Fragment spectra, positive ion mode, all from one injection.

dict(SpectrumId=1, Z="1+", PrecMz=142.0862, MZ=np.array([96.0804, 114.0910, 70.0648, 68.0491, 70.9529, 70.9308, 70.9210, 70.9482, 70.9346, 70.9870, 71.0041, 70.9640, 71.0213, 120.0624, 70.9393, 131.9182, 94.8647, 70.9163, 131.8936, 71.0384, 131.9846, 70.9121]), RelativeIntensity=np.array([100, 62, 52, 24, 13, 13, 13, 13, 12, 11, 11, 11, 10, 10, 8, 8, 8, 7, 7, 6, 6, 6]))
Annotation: Ion formula C7H12NO2+; adduct and structure open. RT = 67 s.
Fragment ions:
m/z 68.0491 C4H6N+
m/z 70.0648 C4H8N+
m/z 96.0804 C6H10N+
m/z 114.0910 C6H12NO+

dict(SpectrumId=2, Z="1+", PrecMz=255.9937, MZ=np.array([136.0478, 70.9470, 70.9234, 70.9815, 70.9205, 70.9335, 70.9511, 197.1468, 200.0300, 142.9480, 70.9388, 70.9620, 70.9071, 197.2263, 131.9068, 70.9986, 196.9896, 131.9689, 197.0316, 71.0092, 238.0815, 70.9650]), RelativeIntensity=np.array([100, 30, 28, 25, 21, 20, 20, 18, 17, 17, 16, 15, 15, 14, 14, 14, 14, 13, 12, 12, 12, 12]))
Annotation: Not annotated. RT = 72 s

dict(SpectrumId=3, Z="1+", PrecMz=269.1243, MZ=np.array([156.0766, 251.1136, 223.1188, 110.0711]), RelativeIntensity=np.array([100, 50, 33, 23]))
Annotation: [M+H]+, C11H16N4O4, CC(=O)NCCC(=O)NC(Cc1cnc[nH]1)C(=O)O, N-Acetyl-L-carnosine [level 2]. Compound class: Peptidomimetics. RT = 76 s.
Fragment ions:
m/z 110.0711 C5H8N3+ histidine immonium
m/z 156.0766 C6H10N3O2+ (*NC(Cc1cnc[nH]1)C(=O)O)
m/z 223.1188 C10H15N4O2+
m/z 251.1136 C11H15N4O3+

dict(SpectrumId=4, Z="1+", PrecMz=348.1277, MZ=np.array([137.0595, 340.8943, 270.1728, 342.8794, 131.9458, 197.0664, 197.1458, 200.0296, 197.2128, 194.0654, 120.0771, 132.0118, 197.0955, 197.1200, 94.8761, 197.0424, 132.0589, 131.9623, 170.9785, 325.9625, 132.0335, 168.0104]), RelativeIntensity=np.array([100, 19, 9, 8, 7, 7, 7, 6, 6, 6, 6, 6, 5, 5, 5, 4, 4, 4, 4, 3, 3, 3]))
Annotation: Not annotated. RT = 129 s

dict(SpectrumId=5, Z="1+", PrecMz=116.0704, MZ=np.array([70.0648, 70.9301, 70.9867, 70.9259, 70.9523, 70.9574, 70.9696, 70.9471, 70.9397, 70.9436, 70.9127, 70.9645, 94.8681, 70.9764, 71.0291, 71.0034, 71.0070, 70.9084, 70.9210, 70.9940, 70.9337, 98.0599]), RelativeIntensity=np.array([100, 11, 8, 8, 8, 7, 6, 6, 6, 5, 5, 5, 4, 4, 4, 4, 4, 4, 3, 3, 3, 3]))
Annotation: Likely formula C5H9NO2 ([M+H]+, ion C5H10NO2+). Class: Carboxylic acids and derivatives. RT = 148 s.
Ranked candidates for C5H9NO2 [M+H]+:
Proline, O=C(O)C1CCCN1: 21%
none of these: 79%
Fragment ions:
m/z 70.0648 C4H8N+

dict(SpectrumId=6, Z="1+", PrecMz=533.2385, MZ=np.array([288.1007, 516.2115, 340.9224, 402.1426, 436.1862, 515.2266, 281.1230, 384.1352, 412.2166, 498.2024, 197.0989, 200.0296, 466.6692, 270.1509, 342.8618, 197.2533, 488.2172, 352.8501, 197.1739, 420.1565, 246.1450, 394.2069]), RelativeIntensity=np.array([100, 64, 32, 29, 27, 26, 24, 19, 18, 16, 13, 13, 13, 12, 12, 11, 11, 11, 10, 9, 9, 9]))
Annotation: Likely formula C21H36N6O8S ([M+H]+, ion C21H37N6O8S+). Class: Polypeptides. RT = 148 s.
Fragment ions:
m/z 246.1450 C10H20N3O4+
m/z 270.1509 C14H24NO2S+
m/z 394.2069 C18H28N5O5+
m/z 402.1426 C15H24N5O6S+
m/z 412.2166 C18H30N5O6+
m/z 488.2172 C20H34N5O7S+
m/z 515.2266 C21H35N6O7S+
m/z 516.2115 C21H34N5O8S+

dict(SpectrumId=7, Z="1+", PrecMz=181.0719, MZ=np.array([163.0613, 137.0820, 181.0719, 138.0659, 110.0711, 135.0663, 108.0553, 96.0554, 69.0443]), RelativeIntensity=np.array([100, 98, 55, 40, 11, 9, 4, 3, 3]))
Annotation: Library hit: Theobromine; C7H8N4O2; [M+H]+; Cn1cnc2c1c(O)nc(=O)n2C. (Imidazopyrimidines). RT = 166 s.
Fragment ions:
m/z 96.0554 C4H6N3+
m/z 108.0553 C5H6N3+
m/z 110.0711 C5H8N3+
m/z 135.0663 C6H7N4+
m/z 137.0820 C6H9N4+
m/z 138.0659 C6H8N3O+
m/z 163.0613 C7H7N4O+
m/z 181.0719 C7H9N4O2+ precursor

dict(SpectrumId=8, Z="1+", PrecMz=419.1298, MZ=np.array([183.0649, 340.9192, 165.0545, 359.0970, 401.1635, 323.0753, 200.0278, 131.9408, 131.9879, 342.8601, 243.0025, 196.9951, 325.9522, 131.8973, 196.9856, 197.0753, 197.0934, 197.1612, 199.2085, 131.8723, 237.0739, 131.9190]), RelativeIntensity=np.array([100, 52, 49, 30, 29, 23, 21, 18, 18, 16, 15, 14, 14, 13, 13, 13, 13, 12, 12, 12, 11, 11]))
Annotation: Not annotated. RT = 176 s

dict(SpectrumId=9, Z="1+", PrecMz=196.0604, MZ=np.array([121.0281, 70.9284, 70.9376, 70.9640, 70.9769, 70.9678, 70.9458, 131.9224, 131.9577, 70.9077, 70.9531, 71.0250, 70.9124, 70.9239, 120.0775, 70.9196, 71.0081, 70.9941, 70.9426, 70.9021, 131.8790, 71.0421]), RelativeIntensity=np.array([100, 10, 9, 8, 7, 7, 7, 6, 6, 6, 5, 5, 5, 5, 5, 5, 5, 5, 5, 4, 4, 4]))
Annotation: Ion formula C9H10NO4+; adduct and structure open. RT = 193 s.
Fragment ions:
m/z 121.0281 C7H5O2+

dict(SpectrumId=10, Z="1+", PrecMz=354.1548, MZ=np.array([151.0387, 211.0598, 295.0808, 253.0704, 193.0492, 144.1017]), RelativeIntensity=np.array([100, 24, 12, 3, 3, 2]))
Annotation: Ion formula C17H24NO7+; adduct and structure open. RT = 262 s.
Fragment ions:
m/z 151.0387 C8H7O3+
m/z 211.0598 C10H11O5+
m/z 295.0808 C14H15O7+

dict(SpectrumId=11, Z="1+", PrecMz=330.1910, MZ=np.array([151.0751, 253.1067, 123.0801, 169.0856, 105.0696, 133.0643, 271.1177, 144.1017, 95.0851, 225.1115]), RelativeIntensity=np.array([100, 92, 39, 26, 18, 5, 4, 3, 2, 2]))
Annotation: Ion formula C16H28NO6+; adduct and structure open. Class: Fatty Acyls. RT = 294 s.
Fragment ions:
m/z 105.0696 C8H9+
m/z 123.0801 C8H11O+
m/z 133.0643 C9H9O+
m/z 151.0751 C9H11O2+
m/z 169.0856 C9H13O3+
m/z 253.1067 C13H17O5+

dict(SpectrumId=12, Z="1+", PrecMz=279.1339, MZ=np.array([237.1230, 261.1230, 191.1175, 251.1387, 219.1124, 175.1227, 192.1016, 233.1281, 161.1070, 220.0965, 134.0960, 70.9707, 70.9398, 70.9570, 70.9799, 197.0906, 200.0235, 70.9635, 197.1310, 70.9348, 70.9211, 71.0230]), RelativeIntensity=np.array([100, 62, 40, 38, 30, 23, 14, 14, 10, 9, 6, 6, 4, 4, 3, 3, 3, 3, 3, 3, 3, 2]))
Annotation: Likely formula C14H18N2O4 ([M+H]+, ion C14H19N2O4+). RT = 309 s.
Fragment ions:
m/z 134.0960 C9H12N+
m/z 161.1070 C10H13N2+
m/z 175.1227 C11H15N2+
m/z 191.1175 C11H15N2O+
m/z 192.1016 C11H14NO2+
m/z 219.1124 C12H15N2O2+
m/z 220.0965 C12H14NO3+
m/z 233.1281 C13H17N2O2+
m/z 237.1230 C12H17N2O3+
m/z 251.1387 C13H19N2O3+
m/z 261.1230 C14H17N2O3+

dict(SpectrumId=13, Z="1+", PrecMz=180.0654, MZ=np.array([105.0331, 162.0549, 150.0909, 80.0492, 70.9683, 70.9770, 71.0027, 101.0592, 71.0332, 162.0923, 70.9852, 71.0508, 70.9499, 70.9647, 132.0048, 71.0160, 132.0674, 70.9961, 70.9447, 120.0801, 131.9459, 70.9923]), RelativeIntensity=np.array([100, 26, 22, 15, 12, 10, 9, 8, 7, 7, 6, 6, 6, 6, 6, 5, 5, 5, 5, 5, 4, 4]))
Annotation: Likely formula C9H9NO3 ([M+H]+, ion C9H10NO3+). RT = 327 s.
Ranked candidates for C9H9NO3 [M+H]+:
Hippuric acid, O=C(O)CNC(=O)c1ccccc1: 32%
none of these: 68%
Fragment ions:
m/z 80.0492 C5H6N+
m/z 105.0331 C7H5O+
m/z 162.0549 C9H8NO2+

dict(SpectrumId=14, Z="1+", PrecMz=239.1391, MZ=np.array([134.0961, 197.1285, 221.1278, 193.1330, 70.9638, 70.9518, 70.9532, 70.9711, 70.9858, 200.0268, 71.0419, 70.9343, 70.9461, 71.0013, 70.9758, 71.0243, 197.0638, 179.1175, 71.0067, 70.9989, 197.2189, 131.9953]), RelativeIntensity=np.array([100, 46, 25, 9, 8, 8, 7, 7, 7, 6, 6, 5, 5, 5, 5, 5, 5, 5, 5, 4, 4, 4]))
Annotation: Ion formula C12H19N2O3+; adduct and structure open. RT = 336 s.
Fragment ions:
m/z 71.0243 C2H3N2O+
m/z 134.0961 C9H12N+
m/z 179.1175 C10H15N2O+
m/z 193.1330 C11H17N2O+
m/z 197.1285 C10H17N2O2+
m/z 221.1278 C12H17N2O2+

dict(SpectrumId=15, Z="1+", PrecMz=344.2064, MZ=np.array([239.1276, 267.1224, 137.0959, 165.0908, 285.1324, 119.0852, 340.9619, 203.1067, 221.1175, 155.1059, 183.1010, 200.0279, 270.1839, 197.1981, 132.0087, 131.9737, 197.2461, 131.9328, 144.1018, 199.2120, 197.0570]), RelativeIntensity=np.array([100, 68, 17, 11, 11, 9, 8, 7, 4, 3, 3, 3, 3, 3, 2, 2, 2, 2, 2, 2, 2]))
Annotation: Ion formula C17H30NO6+; adduct and structure open. RT = 338 s.
Fragment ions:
m/z 119.0852 C9H11+
m/z 137.0959 C9H13O+
m/z 165.0908 C10H13O2+
m/z 239.1276 C13H19O4+
m/z 267.1224 C14H19O5+
m/z 285.1324 C14H21O6+

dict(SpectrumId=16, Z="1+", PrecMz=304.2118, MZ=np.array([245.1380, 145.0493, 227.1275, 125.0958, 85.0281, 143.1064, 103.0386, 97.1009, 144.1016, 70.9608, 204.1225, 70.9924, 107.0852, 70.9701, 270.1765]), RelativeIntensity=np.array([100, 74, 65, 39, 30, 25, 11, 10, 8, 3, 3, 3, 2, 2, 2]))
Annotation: Ion formula C15H30NO5+; adduct and structure open. RT = 347 s.
Fragment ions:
m/z 85.0281 C4H5O2+
m/z 97.1009 C7H13+
m/z 103.0386 C4H7O3+
m/z 125.0958 C8H13O+
m/z 143.1064 C8H15O2+
m/z 144.1016 C7H14NO2+
m/z 145.0493 C6H9O4+
m/z 227.1275 C12H19O4+
m/z 245.1380 C12H21O5+

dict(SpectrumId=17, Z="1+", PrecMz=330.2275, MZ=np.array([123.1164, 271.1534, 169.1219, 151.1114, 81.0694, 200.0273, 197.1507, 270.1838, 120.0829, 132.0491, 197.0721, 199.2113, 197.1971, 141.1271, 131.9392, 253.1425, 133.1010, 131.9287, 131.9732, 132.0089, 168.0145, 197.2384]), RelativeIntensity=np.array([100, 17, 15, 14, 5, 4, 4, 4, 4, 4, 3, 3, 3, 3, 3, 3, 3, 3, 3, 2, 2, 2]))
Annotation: Ion formula C17H32NO5+; adduct and structure open. RT = 353 s.
Fragment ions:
m/z 81.0694 C6H9+
m/z 123.1164 C9H15+
m/z 151.1114 C10H15O+
m/z 169.1219 C10H17O2+
m/z 271.1534 C14H23O5+

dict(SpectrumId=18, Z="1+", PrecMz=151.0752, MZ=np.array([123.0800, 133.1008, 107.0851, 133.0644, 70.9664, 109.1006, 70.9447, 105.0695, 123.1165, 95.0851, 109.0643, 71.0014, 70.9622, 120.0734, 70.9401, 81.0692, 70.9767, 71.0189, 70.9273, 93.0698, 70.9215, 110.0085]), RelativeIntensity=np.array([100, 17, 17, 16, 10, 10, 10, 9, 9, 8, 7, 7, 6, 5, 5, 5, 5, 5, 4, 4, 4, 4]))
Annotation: Ion formula C9H11O2+; adduct and structure open. RT = 354 s.
Fragment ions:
m/z 81.0692 C6H9+
m/z 93.0698 C7H9+
m/z 95.0851 C7H11+
m/z 105.0695 C8H9+
m/z 107.0851 C8H11+
m/z 109.0643 C7H9O+
m/z 123.0800 C8H11O+
m/z 133.0644 C9H9O+

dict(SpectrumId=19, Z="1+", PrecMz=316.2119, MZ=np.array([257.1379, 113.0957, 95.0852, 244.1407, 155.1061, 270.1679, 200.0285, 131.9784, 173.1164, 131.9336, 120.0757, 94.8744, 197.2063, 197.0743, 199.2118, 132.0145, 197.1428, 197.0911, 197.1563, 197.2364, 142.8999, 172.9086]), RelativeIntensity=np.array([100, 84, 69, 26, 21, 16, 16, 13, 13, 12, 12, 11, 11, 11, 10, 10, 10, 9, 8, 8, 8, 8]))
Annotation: Ion formula C16H30NO5+; adduct and structure open. RT = 359 s.
Fragment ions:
m/z 95.0852 C7H11+
m/z 113.0957 C7H13O+
m/z 155.1061 C9H15O2+
m/z 173.1164 C9H17O3+
m/z 257.1379 C13H21O5+

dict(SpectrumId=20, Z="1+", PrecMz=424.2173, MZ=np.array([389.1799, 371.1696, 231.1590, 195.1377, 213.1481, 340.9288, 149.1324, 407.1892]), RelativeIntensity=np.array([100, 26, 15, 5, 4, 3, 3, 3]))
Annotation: Likely formula C18H30O10 ([M+NH4]+, ion C18H34NO10+). RT = 387 s.
Fragment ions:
m/z 195.1377 C12H19O2+
m/z 213.1481 C12H21O3+
m/z 231.1590 C12H23O4+
m/z 371.1696 C18H27O8+
m/z 389.1799 C18H29O9+

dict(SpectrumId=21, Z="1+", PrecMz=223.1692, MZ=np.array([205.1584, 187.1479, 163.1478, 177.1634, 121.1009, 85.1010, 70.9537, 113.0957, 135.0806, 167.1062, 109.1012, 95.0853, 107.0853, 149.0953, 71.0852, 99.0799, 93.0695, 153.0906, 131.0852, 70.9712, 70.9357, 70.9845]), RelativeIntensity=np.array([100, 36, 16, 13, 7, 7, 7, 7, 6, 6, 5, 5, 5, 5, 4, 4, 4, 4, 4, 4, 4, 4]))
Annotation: Ion formula C14H23O2+; adduct and structure open. RT = 435 s.
Fragment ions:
m/z 71.0852 C5H11+
m/z 85.1010 C6H13+
m/z 93.0695 C7H9+
m/z 95.0853 C7H11+
m/z 99.0799 C6H11O+
m/z 107.0853 C8H11+
m/z 109.1012 C8H13+
m/z 113.0957 C7H13O+
m/z 121.1009 C9H13+
m/z 135.0806 C9H11O+
m/z 149.0953 C10H13O+
m/z 163.1478 C12H19+
m/z 167.1062 C10H15O2+
m/z 177.1634 C13H21+
m/z 187.1479 C14H19+
m/z 205.1584 C14H21O+

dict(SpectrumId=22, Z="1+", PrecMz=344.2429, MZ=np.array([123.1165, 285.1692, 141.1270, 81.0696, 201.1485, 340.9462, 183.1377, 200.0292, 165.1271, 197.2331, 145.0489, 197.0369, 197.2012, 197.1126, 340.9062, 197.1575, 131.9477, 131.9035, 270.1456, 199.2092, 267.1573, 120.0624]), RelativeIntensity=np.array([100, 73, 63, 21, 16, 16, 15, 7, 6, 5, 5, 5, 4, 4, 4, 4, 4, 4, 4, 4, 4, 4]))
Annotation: Ion formula C18H34NO5+; adduct and structure open. RT = 453 s.
Fragment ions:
m/z 81.0696 C6H9+
m/z 123.1165 C9H15+
m/z 141.1270 C9H17O+
m/z 145.0489 C6H9O4+
m/z 165.1271 C11H17O+
m/z 183.1377 C11H19O2+
m/z 201.1485 C11H21O3+
m/z 285.1692 C15H25O5+

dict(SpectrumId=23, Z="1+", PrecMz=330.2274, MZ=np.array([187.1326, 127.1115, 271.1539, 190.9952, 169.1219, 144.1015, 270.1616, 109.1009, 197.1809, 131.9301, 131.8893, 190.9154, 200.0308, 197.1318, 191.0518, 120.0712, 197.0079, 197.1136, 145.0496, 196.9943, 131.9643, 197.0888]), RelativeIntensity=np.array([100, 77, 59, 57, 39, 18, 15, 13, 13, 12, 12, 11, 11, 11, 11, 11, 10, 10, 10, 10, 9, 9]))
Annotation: Ion formula C17H32NO5+; adduct and structure open. Class: Fatty Acyls. RT = 456 s.
Fragment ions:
m/z 109.1009 C8H13+
m/z 127.1115 C8H15O+
m/z 144.1015 C7H14NO2+
m/z 145.0496 C6H9O4+
m/z 169.1219 C10H17O2+
m/z 187.1326 C10H19O3+
m/z 197.1318 C15H17+
m/z 271.1539 C14H23O5+

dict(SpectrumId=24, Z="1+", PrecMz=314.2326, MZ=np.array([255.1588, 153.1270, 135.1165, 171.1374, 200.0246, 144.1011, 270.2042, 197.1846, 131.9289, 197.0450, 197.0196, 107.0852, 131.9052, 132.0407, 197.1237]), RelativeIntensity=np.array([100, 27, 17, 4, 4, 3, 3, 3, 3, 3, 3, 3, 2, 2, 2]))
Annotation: Ion formula C17H32NO4+; adduct and structure open. Class: Fatty Acyls. RT = 485 s.
Fragment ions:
m/z 135.1165 C10H15+
m/z 153.1270 C10H17O+
m/z 171.1374 C10H19O2+
m/z 255.1588 C14H23O4+

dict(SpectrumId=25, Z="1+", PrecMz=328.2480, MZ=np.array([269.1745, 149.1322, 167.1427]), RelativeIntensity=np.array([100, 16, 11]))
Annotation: Ion formula C18H34NO4+; adduct and structure open. Class: Fatty Acyls. RT = 512 s.
Fragment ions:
m/z 149.1322 C11H17+
m/z 167.1427 C11H19O+
m/z 269.1745 C15H25O4+

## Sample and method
Species: Homo sapiens
Instrument: LTQ Orbitrap
Method: positive ionization, DDA, LTQ Orbitrap
Time: 48 h
Treatment: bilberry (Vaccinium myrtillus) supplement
Material: urine
Title: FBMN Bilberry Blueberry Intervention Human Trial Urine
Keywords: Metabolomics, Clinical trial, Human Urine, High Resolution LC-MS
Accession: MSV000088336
